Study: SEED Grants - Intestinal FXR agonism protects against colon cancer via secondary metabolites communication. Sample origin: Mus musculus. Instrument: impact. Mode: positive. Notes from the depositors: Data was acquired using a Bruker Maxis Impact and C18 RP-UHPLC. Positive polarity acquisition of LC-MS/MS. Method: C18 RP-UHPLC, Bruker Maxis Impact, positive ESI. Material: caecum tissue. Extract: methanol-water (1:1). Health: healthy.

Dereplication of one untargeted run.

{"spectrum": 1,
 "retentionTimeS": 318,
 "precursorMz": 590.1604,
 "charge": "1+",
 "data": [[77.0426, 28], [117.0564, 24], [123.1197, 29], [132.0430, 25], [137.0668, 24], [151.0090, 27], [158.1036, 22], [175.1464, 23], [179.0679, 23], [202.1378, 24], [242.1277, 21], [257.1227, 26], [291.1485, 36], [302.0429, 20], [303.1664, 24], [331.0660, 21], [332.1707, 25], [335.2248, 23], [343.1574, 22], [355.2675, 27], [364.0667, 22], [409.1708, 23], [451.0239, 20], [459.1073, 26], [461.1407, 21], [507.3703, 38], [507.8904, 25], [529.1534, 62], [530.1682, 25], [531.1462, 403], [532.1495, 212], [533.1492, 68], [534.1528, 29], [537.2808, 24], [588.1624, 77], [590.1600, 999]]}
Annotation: Formula only (level 4): ion C28H25FN7O5S+; adduct uncertain.
Annotated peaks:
77.0426 = C3H9S+
158.1036 = C5H12N5O+
531.1462 = C26H23N6O5S+ (loss of C2H2FN)
532.1495 = C26H24N6O5S+•
590.1600 = precursor

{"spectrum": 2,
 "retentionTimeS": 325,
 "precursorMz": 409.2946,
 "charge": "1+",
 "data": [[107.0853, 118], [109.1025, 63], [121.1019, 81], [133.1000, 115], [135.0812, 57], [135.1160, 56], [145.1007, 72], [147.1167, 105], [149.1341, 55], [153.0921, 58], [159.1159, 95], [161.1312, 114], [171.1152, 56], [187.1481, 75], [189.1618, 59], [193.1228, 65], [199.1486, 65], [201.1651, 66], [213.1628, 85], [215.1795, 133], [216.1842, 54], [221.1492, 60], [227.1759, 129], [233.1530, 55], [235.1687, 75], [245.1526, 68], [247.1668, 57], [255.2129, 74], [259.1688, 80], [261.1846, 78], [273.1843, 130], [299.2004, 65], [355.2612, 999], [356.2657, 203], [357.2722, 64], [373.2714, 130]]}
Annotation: C24H41O5+; most likely C24H40O5 as [M+H]+. No structure assigned. (p = 0.94).
Annotated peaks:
107.0853 = C8H11+
121.1019 = C9H13+
133.1000 = C10H13+
135.0812 = C9H11O+
135.1160 = C10H15+
145.1007 = C11H13+
147.1167 = C11H15+
159.1159 = C12H15+
187.1481 = C14H19+
193.1228 = C12H17O2+
199.1486 = C15H19+
213.1628 = C16H21+
215.1795 = C16H23+
233.1530 = C15H21O2+
235.1687 = C15H23O2+
261.1846 = C17H25O2+
355.2612 = C24H35O2+ (loss of 3 H2O)
Chance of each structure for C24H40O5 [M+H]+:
9% cholic acid, CC(CCC(=O)O)C1CCC2C3C(O)CC4CC(O)CCC4(C)C3CC(O)C12C
5% avicholic acid, CC(CCC(=O)O)C1C(O)CC2C3C(O)CC4CC(O)CCC4(C)C3CCC21C
3% 1beta,3alpha,7alpha-Trihydroxy-5beta-cholan-24-oic Acid, CC(CCC(=O)O)C1CCC2C3C(O)CC4CC(O)CC(O)C4(C)C3CCC12C
3% CC(CCC(=O)O)C1CCC2C3C(O)CC4CC(O)CCC4(C)C3C(O)CC12C
80% something else

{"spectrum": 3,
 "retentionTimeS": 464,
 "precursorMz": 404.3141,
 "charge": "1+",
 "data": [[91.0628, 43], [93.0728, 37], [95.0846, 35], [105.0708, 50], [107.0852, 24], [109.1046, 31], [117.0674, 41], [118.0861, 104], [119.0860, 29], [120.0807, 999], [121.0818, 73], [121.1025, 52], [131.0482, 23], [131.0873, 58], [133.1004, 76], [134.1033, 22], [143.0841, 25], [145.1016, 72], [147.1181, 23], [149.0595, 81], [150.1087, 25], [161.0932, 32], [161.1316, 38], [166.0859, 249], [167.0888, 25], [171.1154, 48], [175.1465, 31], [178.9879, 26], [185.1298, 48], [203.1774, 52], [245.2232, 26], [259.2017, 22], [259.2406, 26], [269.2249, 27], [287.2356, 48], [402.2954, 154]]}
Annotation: C25H41NO3, [M+H]+: Phe-C16:0 or an isomer (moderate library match). CCCCCCCCCCCCCCCC(=O)NC(Cc1ccccc1)C(=O)O Ambiguous: FA 16:0 amide of phenylalanine fits too.
Annotated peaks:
95.0846 = C7H11+
107.0852 = C8H11+
119.0860 = C9H11+
120.0807 = C8H10N+
131.0482 = C9H7O+
149.0595 = C9H9O2+
166.0859 = C9H12NO2+
